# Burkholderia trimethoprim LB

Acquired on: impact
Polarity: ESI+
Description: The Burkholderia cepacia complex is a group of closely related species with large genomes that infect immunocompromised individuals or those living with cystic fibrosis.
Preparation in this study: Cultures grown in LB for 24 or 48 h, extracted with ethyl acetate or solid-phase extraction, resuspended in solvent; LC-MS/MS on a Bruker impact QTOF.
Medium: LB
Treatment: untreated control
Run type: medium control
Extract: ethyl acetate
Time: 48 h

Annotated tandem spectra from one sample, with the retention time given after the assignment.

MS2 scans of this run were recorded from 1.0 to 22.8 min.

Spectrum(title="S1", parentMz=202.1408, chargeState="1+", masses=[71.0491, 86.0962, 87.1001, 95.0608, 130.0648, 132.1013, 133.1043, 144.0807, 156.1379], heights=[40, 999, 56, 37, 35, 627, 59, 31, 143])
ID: The ion is C10H20NO3+. Class: Carboxylic acids and derivatives. It comes off at 5.15 min.
Assigned peaks: 86.0962 = C5H12N+ (C5H8O3 lost); 132.1013 = C6H14NO2+ (C4H6O lost); 156.1379 = C9H18NO+ (CH2O2 lost)
Possible structures for C10H19NO3 [M+H]+ (probability): C4:0 N-Acyl Leucine, CCCC(=O)NC(CC(C)C)C(=O)O, p=9%; N-butyryl-isoleucine, CCCC(=O)NC(C(=O)O)C(C)CC, p=5%; none of these, p=86%

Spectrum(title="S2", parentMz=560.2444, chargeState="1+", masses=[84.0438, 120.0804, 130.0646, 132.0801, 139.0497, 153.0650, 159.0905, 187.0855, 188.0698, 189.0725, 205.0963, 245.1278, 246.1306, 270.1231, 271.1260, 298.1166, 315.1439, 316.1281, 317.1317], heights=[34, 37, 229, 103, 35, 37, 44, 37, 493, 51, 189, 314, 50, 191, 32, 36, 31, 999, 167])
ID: C30H34N5O6+; most likely C30H33N5O6 as [M+H]+. No structure assigned. Class: Carboxylic acids and derivatives. It comes off at 4.48 min.
Assigned peaks: 130.0646 = C9H8N+; 132.0801 = C9H10N+; 159.0905 = C10H11N2+; 188.0698 = C11H10NO2+; 205.0963 = C11H13N2O2+; 245.1278 = C14H17N2O2+; 270.1231 = C15H16N3O2+; 316.1281 = C16H18N3O4+

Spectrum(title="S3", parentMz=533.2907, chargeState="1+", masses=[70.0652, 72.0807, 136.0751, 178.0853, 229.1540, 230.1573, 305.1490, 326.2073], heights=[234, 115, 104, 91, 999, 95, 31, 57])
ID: C27H41N4O7+; most likely C27H40N4O7 as [M+H]+. No structure assigned. Class: Carboxylic acids and derivatives. It comes off at 6.19 min.
Assigned peaks: 70.0652 = C4H8N+; 72.0807 = C4H10N+; 136.0751 = C8H10NO+; 178.0853 = C10H12NO2+; 229.1540 = C11H21N2O3+; 326.2073 = C16H28N3O4+

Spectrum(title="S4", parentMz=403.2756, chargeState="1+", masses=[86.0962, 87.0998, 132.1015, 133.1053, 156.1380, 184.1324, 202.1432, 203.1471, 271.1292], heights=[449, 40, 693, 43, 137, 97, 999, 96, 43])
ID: The ion is C20H39N2O6+. Class: Carboxylic acids and derivatives. It comes off at 5.44 min.
Assigned peaks: 86.0962 = C5H12N+; 132.1015 = C6H14NO2+; 156.1380 = C9H18NO+; 184.1324 = C10H18NO2+; 202.1432 = C10H20NO3+

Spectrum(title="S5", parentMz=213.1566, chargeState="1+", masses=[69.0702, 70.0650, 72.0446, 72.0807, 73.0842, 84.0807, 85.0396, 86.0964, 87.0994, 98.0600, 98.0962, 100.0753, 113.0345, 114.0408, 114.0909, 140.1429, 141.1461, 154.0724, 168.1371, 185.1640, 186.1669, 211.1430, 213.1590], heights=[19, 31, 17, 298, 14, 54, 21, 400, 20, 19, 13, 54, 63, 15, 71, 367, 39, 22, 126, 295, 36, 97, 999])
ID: The ion is C11H21N2O2+. Class: Carboxylic acids and derivatives. It comes off at 4.78 min.
Assigned peaks: 69.0702 = C5H9+ (C6H12N2O2 lost); 70.0650 = C4H8N+ (C7H13NO2 lost); 72.0446 = C3H6NO+ (C8H15NO lost); 72.0807 = C4H10N+ (C7H11NO2 lost); 84.0807 = C5H10N+ (C6H11NO2 lost); 85.0396 = C3H5N2O+ (C8H16O lost); 86.0964 = C5H12N+ (C6H9NO2 lost); 98.0600 = C5H8NO+ (C6H13NO lost); 100.0753 = C5H10NO+ (C6H11NO lost); 113.0345 = C4H5N2O2+ (C7H16 lost); 114.0909 = C6H12NO+ (C5H9NO lost); 140.1429 = C9H18N+ (C2H3NO2 lost); 168.1371 = C10H18NO+ (CH3NO lost); 185.1640 = C10H21N2O+ (CO lost); 213.1590 = C11H21N2O2+ (precursor)
